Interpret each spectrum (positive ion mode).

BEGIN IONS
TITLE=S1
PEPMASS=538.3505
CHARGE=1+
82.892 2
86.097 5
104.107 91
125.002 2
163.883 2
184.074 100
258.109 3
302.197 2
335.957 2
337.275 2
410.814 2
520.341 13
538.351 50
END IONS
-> [M+H]+ of LPC 18:1;O, C26H52NO8P. Estimated probability 0.91. RT = 7.0 min.
Fragment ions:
86.097 = C5H12N+
104.107 = C5H14NO+
184.074 = C5H15NO4P+
520.341 = C26H51NO7P+
538.351 = C26H53NO8P+ (precursor)

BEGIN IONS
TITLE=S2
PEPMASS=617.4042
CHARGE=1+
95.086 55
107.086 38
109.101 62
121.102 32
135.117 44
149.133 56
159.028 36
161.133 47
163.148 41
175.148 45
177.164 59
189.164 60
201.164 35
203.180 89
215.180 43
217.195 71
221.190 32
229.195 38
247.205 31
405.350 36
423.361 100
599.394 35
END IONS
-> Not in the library, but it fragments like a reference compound (CC(=O)OCC1(C)C(OC(C)=O)CCC2(C)CC3CCC4C(=CC(=O)C5C(C)(C)C(OC(C)=O)CCC45C)CC3(C)CC21) offset by +18.0106 = +H2O. Ion formula C36H57O8+. Most simply water added: a hydrated form, or a less dehydrated ion of the same compound, position undetermined. The formula is firmer than the structure. RT = 7.0 min.
Fragment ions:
95.086 = C7H11+
107.086 = C8H11+
109.101 = C8H13+
121.102 = C9H13+
159.028 = C6H7O5+
161.133 = C12H17+
163.148 = C12H19+
175.148 = C13H19+
177.164 = C13H21+
189.164 = C14H21+
203.180 = C15H23+
215.180 = C16H23+
217.195 = C16H25+
221.190 = C15H25O+
229.195 = C17H25+
247.205 = C17H27O+
423.361 = C30H47O+
599.394 = C36H55O7+

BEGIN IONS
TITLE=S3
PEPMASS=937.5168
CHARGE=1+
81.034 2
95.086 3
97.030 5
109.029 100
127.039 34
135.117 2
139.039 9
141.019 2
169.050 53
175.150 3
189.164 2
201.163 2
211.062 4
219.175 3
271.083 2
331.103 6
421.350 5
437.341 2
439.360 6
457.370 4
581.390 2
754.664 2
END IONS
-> The ion is C49H77O17+. Estimated probability 0.91. RT = 6.4 min.
Fragment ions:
97.030 = C5H5O2+
109.029 = C6H5O2+
127.039 = C6H7O3+
139.039 = C7H7O3+
169.050 = C8H9O4+
331.103 = C14H19O9+
439.360 = C30H47O2+

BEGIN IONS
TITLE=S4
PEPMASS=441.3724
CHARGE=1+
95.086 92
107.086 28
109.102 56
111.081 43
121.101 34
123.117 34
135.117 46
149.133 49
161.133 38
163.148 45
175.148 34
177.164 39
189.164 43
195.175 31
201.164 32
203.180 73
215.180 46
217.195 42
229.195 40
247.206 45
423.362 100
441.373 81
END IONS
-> The ion is C30H49O2+. Estimated probability 1.00. RT = 7.0 min.
Fragment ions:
95.086 = C7H11+
107.086 = C8H11+
109.102 = C8H13+
111.081 = C7H11O+
121.101 = C9H13+
123.117 = C9H15+
161.133 = C12H17+
163.148 = C12H19+
175.148 = C13H19+
177.164 = C13H21+
189.164 = C14H21+
195.175 = C13H23O+
203.180 = C15H23+
215.180 = C16H23+
217.195 = C16H25+
229.195 = C17H25+
247.206 = C17H27O+
423.362 = C30H47O+
441.373 = C30H49O2+ (precursor)

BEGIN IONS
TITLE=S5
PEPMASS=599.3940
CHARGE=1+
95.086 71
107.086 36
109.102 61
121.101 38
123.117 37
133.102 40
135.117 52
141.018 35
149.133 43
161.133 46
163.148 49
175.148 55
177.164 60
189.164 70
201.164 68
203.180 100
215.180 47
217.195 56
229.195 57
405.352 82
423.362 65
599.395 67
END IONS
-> The ion is C36H55O7+. Estimated probability 1.00. RT = 6.6 min.
Fragment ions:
95.086 = C7H11+
107.086 = C8H11+
109.102 = C8H13+
121.101 = C9H13+
123.117 = C9H15+
133.102 = C10H13+
141.018 = C6H5O4+
161.133 = C12H17+
163.148 = C12H19+
175.148 = C13H19+
177.164 = C13H21+
189.164 = C14H21+
203.180 = C15H23+
215.180 = C16H23+
217.195 = C16H25+
229.195 = C17H25+
405.352 = C30H45+
423.362 = C30H47O+
599.395 = C36H55O7+ (precursor)

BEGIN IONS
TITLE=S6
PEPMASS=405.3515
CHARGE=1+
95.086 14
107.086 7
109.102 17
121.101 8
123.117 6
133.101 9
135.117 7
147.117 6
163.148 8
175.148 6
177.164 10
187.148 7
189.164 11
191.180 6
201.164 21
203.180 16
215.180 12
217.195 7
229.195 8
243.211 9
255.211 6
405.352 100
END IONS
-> The ion is C30H45+. Estimated probability 0.98. RT = 7.1 min.
Fragment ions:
95.086 = C7H11+
107.086 = C8H11+
109.102 = C8H13+
121.101 = C9H13+
123.117 = C9H15+
133.101 = C10H13+
147.117 = C11H15+
163.148 = C12H19+
175.148 = C13H19+
177.164 = C13H21+
187.148 = C14H19+
189.164 = C14H21+
191.180 = C14H23+
203.180 = C15H23+
215.180 = C16H23+
217.195 = C16H25+
229.195 = C17H25+
243.211 = C18H27+
255.211 = C19H27+
405.352 = C30H45+ (precursor)

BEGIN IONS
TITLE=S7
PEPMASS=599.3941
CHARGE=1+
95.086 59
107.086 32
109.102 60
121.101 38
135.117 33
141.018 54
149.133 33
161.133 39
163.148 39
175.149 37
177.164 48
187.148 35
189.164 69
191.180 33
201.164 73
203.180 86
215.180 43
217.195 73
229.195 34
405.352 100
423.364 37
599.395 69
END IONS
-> The ion is C36H55O7+. Estimated probability 1.00. RT = 7.1 min.
Fragment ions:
95.086 = C7H11+
107.086 = C8H11+
109.102 = C8H13+
121.101 = C9H13+
141.018 = C6H5O4+
161.133 = C12H17+
163.148 = C12H19+
175.149 = C13H19+
177.164 = C13H21+
187.148 = C14H19+
189.164 = C14H21+
191.180 = C14H23+
203.180 = C15H23+
215.180 = C16H23+
217.195 = C16H25+
229.195 = C17H25+
405.352 = C30H45+
423.364 = C30H47O+
599.395 = C36H55O7+ (precursor)

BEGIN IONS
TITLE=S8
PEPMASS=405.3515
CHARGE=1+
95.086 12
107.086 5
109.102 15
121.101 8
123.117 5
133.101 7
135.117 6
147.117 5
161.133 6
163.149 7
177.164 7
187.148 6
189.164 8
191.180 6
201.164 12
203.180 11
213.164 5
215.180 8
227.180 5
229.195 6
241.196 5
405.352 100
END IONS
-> The ion is C30H45+. May be an in-source fragment. Estimated probability 0.98. RT = 6.7 min.
Fragment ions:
95.086 = C7H11+
107.086 = C8H11+
109.102 = C8H13+
121.101 = C9H13+
123.117 = C9H15+
133.101 = C10H13+
147.117 = C11H15+
161.133 = C12H17+
163.149 = C12H19+
177.164 = C13H21+
187.148 = C14H19+
189.164 = C14H21+
191.180 = C14H23+
203.180 = C15H23+
213.164 = C16H21+
215.180 = C16H23+
227.180 = C17H23+
229.195 = C17H25+
241.196 = C18H25+
405.352 = C30H45+ (precursor)

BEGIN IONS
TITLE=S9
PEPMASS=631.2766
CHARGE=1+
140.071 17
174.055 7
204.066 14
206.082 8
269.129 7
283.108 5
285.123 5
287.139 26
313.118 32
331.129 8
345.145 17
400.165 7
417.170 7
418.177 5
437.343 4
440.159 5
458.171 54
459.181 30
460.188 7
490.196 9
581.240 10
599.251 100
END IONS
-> Ion C34H39N4O8+, likely [M+H]+ of C34H38N4O8; structure open. Estimated probability 0.99. RT = 6.5 min.
Ranked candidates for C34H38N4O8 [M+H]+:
C=CC1=C(C)C(=Cc2[nH]c(C3c4[nH]c(CC5NC(=O)C(C)=C5CCO)c(C)c4C(=O)C3C(=O)OC)c(CCC(=O)O)c2C)NC1=O: 0.52
C=CC1=C(C)C(c2[nH]c(C3c4[nH]c(Cc5[nH]c(C=O)c(C)c5CCO)c(C)c4C(=O)C3C(=O)OC)c(CCC(=O)O)c2C)NC1=O: 0.04
none of these: 0.44
Fragment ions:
140.071 = C7H10NO2+
174.055 = C10H8NO2+
204.066 = C11H10NO3+
206.082 = C11H12NO3+
269.129 = C16H17N2O2+
283.108 = C16H15N2O3+
285.123 = C16H17N2O3+
287.139 = C16H19N2O3+
313.118 = C17H17N2O4+
331.129 = C17H19N2O5+
345.145 = C18H21N2O5+
400.165 = C24H22N3O3+
417.170 = C26H25O5+
418.177 = C24H24N3O4+
458.171 = C26H24N3O5+
459.181 = C28H27O6+
460.188 = C26H26N3O5+
581.240 = C33H33N4O6+
599.251 = C33H35N4O7+

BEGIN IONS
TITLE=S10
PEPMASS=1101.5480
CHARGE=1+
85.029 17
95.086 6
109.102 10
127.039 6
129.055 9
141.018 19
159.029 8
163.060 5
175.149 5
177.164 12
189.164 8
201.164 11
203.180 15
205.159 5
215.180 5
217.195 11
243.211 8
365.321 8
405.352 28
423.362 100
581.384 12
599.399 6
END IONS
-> The ion is C54H85O23+. Estimated probability 0.92. RT = 6.4 min.
Fragment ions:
85.029 = C4H5O2+
95.086 = C7H11+
109.102 = C8H13+
127.039 = C6H7O3+
129.055 = C6H9O3+
141.018 = C6H5O4+
159.029 = C6H7O5+
163.060 = C6H11O5+
175.149 = C13H19+
177.164 = C13H21+
189.164 = C14H21+
203.180 = C15H23+
205.159 = C14H21O+
215.180 = C16H23+
217.195 = C16H25+
243.211 = C18H27+
365.321 = C27H41+
405.352 = C30H45+
423.362 = C30H47O+

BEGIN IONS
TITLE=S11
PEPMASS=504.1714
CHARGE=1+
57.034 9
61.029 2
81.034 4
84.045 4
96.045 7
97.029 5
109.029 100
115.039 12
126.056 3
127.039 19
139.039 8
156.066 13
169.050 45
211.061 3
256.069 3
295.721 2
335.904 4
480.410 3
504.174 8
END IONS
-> Ion formula probably C21H30NO13+. Estimated probability 0.72. RT = 6.2 min.
Fragment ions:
57.034 = C3H5O+
96.045 = C5H6NO+
97.029 = C5H5O2+
109.029 = C6H5O2+
115.039 = C5H7O3+
127.039 = C6H7O3+
139.039 = C7H7O3+
156.066 = C7H10NO3+
169.050 = C8H9O4+
504.174 = C21H30NO13+ (precursor)

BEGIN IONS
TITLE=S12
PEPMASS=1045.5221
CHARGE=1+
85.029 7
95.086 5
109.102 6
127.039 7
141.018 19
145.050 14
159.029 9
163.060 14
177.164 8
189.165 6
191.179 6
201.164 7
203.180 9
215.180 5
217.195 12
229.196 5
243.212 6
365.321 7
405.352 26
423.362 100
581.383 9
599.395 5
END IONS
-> Ion C51H81O22+, likely [M+H]+ of C51H80O22; structure open. Estimated probability 0.91. RT = 6.3 min.
Fragment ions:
85.029 = C4H5O2+
95.086 = C7H11+
109.102 = C8H13+
127.039 = C6H7O3+
141.018 = C6H5O4+
145.050 = C6H9O4+
159.029 = C6H7O5+
163.060 = C6H11O5+
177.164 = C13H21+
189.165 = C14H21+
191.179 = C14H23+
203.180 = C15H23+
215.180 = C16H23+
217.195 = C16H25+
229.196 = C17H25+
243.212 = C18H27+
365.321 = C27H41+
405.352 = C30H45+
423.362 = C30H47O+
581.383 = C36H53O6+
599.395 = C36H55O7+

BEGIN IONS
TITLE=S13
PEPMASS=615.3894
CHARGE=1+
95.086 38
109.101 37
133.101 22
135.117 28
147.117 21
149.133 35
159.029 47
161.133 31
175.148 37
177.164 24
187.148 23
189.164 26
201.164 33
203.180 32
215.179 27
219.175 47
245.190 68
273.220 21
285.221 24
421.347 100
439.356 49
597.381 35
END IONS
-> The ion is C36H55O8+. Estimated probability 1.00. RT = 7.2 min.
Fragment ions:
95.086 = C7H11+
109.101 = C8H13+
133.101 = C10H13+
147.117 = C11H15+
159.029 = C6H7O5+
161.133 = C12H17+
175.148 = C13H19+
177.164 = C13H21+
187.148 = C14H19+
189.164 = C14H21+
203.180 = C15H23+
215.179 = C16H23+
219.175 = C15H23O+
245.190 = C17H25O+
285.221 = C20H29O+
421.347 = C30H45O+
597.381 = C36H53O7+

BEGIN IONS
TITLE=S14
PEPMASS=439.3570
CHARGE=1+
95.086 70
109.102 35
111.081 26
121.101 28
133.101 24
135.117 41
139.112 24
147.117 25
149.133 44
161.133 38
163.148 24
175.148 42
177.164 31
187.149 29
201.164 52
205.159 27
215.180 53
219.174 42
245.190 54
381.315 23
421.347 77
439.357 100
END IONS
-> The ion is C30H47O2+. Estimated probability 1.00. RT = 7.1 min.
Fragment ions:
95.086 = C7H11+
109.102 = C8H13+
111.081 = C7H11O+
121.101 = C9H13+
133.101 = C10H13+
139.112 = C9H15O+
147.117 = C11H15+
161.133 = C12H17+
163.148 = C12H19+
175.148 = C13H19+
177.164 = C13H21+
187.149 = C14H19+
205.159 = C14H21O+
215.180 = C16H23+
219.174 = C15H23O+
245.190 = C17H25O+
381.315 = C27H41O+
421.347 = C30H45O+
439.357 = C30H47O2+ (precursor)

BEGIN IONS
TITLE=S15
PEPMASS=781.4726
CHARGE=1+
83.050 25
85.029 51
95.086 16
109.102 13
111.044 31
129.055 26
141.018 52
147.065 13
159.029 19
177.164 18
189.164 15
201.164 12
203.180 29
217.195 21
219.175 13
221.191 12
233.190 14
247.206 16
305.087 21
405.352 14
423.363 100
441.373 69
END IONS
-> Ion C42H69O13+, likely [M+H]+ of C42H68O13; structure open. Likely class: Prenol lipids. Estimated probability 0.98. RT = 6.7 min.
Fragment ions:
83.050 = C5H7O+
85.029 = C4H5O2+
95.086 = C7H11+
109.102 = C8H13+
111.044 = C6H7O2+
129.055 = C6H9O3+
141.018 = C6H5O4+
147.065 = C6H11O4+
159.029 = C6H7O5+
177.164 = C13H21+
189.164 = C14H21+
203.180 = C15H23+
217.195 = C16H25+
219.175 = C15H23O+
221.191 = C15H25O+
247.206 = C17H27O+
305.087 = C12H17O9+
405.352 = C30H45+
423.363 = C30H47O+
441.373 = C30H49O2+

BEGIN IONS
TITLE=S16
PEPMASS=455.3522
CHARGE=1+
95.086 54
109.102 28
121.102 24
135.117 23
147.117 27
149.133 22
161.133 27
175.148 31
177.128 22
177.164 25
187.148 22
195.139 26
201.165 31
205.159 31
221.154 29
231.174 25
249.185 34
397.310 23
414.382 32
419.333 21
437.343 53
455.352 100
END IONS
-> The ion is C30H47O3+. May be an in-source fragment. Estimated probability 1.00. RT = 6.4 min.
Fragment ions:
95.086 = C7H11+
109.102 = C8H13+
121.102 = C9H13+
147.117 = C11H15+
161.133 = C12H17+
175.148 = C13H19+
177.128 = C12H17O+
177.164 = C13H21+
187.148 = C14H19+
195.139 = C12H19O2+
205.159 = C14H21O+
221.154 = C14H21O2+
231.174 = C16H23O+
249.185 = C16H25O2+
397.310 = C27H41O2+
419.333 = C30H43O+
437.343 = C30H45O2+
455.352 = C30H47O3+ (precursor)

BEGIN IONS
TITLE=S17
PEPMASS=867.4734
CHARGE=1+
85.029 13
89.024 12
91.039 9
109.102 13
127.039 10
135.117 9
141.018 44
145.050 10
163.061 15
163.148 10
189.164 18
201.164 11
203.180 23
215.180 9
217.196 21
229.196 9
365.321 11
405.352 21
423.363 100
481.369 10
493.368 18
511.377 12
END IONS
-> The ion is C45H71O16+. Estimated probability 0.93. RT = 6.8 min.
Fragment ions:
85.029 = C4H5O2+
89.024 = C3H5O3+
91.039 = C3H7O3+
109.102 = C8H13+
127.039 = C6H7O3+
141.018 = C6H5O4+
145.050 = C6H9O4+
163.061 = C6H11O5+
163.148 = C12H19+
189.164 = C14H21+
203.180 = C15H23+
215.180 = C16H23+
217.196 = C16H25+
229.196 = C17H25+
365.321 = C27H41+
405.352 = C30H45+
423.363 = C30H47O+
481.369 = C32H49O3+
493.368 = C33H49O3+

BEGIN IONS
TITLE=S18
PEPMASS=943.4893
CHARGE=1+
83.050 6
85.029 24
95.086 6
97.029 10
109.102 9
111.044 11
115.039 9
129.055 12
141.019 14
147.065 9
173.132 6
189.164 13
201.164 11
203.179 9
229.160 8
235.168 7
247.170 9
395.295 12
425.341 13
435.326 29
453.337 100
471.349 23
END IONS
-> Ion C47H75O19+, likely [M+H]+ of C47H74O19; structure open. Estimated probability 0.94. RT = 6.4 min.
Fragment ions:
83.050 = C5H7O+
85.029 = C4H5O2+
95.086 = C7H11+
97.029 = C5H5O2+
109.102 = C8H13+
111.044 = C6H7O2+
115.039 = C5H7O3+
129.055 = C6H9O3+
141.019 = C6H5O4+
147.065 = C6H11O4+
173.132 = C13H17+
189.164 = C14H21+
203.179 = C15H23+
229.160 = C16H21O+
247.170 = C16H23O2+
395.295 = C27H39O2+
425.341 = C29H45O2+
435.326 = C30H43O2+
453.337 = C30H45O3+
471.349 = C30H47O4+

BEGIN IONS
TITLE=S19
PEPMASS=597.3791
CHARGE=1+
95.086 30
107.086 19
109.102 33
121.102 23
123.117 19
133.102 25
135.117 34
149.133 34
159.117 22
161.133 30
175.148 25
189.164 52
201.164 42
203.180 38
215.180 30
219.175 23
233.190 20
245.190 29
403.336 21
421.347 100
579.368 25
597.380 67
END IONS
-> Level 3: related to the [M+H]+ ion of a known compound, CC(=O)OCC1(C)C(OC(C)=O)CCC2(C)CC3CCC4C(=CC(=O)C5C(C)(C)C(OC(C)=O)CCC45C)CC3(C)CC21, with -H2 (-2.0157 Da). Formula C36H52O7, [M+H]+. The link is tentative. RT = 6.5 min.
Fragment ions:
95.086 = C7H11+
107.086 = C8H11+
109.102 = C8H13+
121.102 = C9H13+
123.117 = C9H15+
133.102 = C10H13+
159.117 = C12H15+
161.133 = C12H17+
175.148 = C13H19+
189.164 = C14H21+
203.180 = C15H23+
215.180 = C16H23+
219.175 = C15H23O+
403.336 = C30H43+
421.347 = C30H45O+
579.368 = C36H51O6+
597.380 = C36H53O7+ (precursor)

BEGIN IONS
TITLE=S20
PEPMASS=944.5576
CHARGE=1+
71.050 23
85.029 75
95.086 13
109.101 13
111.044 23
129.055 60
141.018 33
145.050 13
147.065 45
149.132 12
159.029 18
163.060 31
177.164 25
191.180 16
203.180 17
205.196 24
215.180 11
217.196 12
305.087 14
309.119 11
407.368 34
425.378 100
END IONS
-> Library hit: CC1OC(OC2C(OC3C(OC4CCC5(C)C(CCC6(C)C5CC=C5C7CC(C)(C)CC(O)C7(C)CCC56C)C4(C)C)OC(C(=O)O)C(O)C3O)OC(CO)C(O)C2O)C(O)C(O)C1O; C48H78O17; [M+NH4]+. Regioisomers cannot be ruled out by MS2. RT = 6.9 min.
Fragment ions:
71.050 = C4H7O+
85.029 = C4H5O2+
109.101 = C8H13+
111.044 = C6H7O2+
129.055 = C6H9O3+
141.018 = C6H5O4+
145.050 = C6H9O4+
147.065 = C6H11O4+
159.029 = C6H7O5+
163.060 = C6H11O5+
177.164 = C13H21+
191.180 = C14H23+
203.180 = C15H23+
205.196 = C15H25+
215.180 = C16H23+
217.196 = C16H25+
305.087 = C12H17O9+
309.119 = C12H21O9+
407.368 = C30H47+
425.378 = C30H49O+

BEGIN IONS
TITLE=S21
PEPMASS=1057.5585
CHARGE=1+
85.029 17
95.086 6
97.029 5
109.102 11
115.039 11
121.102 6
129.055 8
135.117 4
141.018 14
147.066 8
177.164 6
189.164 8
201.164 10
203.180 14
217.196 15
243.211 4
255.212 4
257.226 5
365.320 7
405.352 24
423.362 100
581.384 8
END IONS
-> The ion is C53H85O21+. Estimated probability 0.94. RT = 6.6 min.
Fragment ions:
85.029 = C4H5O2+
95.086 = C7H11+
97.029 = C5H5O2+
109.102 = C8H13+
115.039 = C5H7O3+
121.102 = C9H13+
129.055 = C6H9O3+
141.018 = C6H5O4+
147.066 = C6H11O4+
177.164 = C13H21+
189.164 = C14H21+
203.180 = C15H23+
217.196 = C16H25+
243.211 = C18H27+
255.212 = C19H27+
257.226 = C19H29+
365.320 = C27H41+
405.352 = C30H45+
423.362 = C30H47O+

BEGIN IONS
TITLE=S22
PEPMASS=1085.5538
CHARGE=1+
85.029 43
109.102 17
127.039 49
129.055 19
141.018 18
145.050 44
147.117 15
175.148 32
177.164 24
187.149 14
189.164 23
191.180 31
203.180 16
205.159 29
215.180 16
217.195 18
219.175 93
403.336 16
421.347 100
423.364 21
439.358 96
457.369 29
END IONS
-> The ion is C54H85O22+. Estimated probability 0.99. RT = 6.6 min.
Fragment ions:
85.029 = C4H5O2+
109.102 = C8H13+
127.039 = C6H7O3+
129.055 = C6H9O3+
141.018 = C6H5O4+
145.050 = C6H9O4+
147.117 = C11H15+
175.148 = C13H19+
177.164 = C13H21+
187.149 = C14H19+
189.164 = C14H21+
191.180 = C14H23+
203.180 = C15H23+
205.159 = C14H21O+
215.180 = C16H23+
217.195 = C16H25+
219.175 = C15H23O+
403.336 = C30H43+
421.347 = C30H45O+
423.364 = C30H47O+
439.358 = C30H47O2+
457.369 = C30H49O3+

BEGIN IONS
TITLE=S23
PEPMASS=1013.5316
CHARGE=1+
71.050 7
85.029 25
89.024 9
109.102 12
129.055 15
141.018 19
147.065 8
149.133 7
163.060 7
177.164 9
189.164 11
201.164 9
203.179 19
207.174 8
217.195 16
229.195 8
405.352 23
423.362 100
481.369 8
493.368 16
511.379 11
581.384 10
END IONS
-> The ion is C51H81O20+. Estimated probability 0.93. RT = 6.8 min.
Ranked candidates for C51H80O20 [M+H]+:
CC1OC(OC2C(OC3C(OC4CCC5(C)C(CCC6(C)C5CC=C5C7CC(C)(C)CC(OC=CC(=O)O)C7(C)CCC56C)C4(C)CO)OC(C(=O)O)C(O)C3O)OC(CO)C(O)C2O)C(O)C(O)C1O: 0.20
none of these: 0.80
Fragment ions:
71.050 = C4H7O+
85.029 = C4H5O2+
89.024 = C3H5O3+
109.102 = C8H13+
129.055 = C6H9O3+
141.018 = C6H5O4+
147.065 = C6H11O4+
163.060 = C6H11O5+
177.164 = C13H21+
189.164 = C14H21+
203.179 = C15H23+
207.174 = C14H23O+
217.195 = C16H25+
229.195 = C17H25+
405.352 = C30H45+
423.362 = C30H47O+
481.369 = C32H49O3+
493.368 = C33H49O3+
511.379 = C33H51O4+
581.384 = C36H53O6+

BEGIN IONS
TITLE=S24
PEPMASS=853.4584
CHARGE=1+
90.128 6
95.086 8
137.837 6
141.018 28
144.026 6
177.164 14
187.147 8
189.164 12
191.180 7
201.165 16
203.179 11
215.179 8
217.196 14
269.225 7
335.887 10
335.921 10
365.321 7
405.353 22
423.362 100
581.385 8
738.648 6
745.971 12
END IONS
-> The ion is C44H69O16+. Estimated probability 0.96. RT = 6.6 min.
Fragment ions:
95.086 = C7H11+
141.018 = C6H5O4+
177.164 = C13H21+
189.164 = C14H21+
191.180 = C14H23+
203.179 = C15H23+
215.179 = C16H23+
217.196 = C16H25+
365.321 = C27H41+
405.353 = C30H45+
423.362 = C30H47O+
581.385 = C36H53O6+

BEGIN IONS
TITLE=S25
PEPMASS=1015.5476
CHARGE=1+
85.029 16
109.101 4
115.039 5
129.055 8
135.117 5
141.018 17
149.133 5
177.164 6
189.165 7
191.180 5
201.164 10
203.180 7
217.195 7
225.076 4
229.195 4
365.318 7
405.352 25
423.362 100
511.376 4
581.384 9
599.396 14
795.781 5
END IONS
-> The ion is C51H83O20+. Estimated probability 0.97. RT = 6.8 min.
Fragment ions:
85.029 = C4H5O2+
109.101 = C8H13+
115.039 = C5H7O3+
129.055 = C6H9O3+
141.018 = C6H5O4+
177.164 = C13H21+
189.165 = C14H21+
191.180 = C14H23+
203.180 = C15H23+
217.195 = C16H25+
225.076 = C11H13O5+
229.195 = C17H25+
405.352 = C30H45+
423.362 = C30H47O+
581.384 = C36H53O6+
599.396 = C36H55O7+

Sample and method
Source given for the study: Viridiplantae
Acquired on: Orbitrap Fusion
Sample: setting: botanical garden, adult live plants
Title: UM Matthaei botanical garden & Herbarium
Keywords: Plant peptides
Accession: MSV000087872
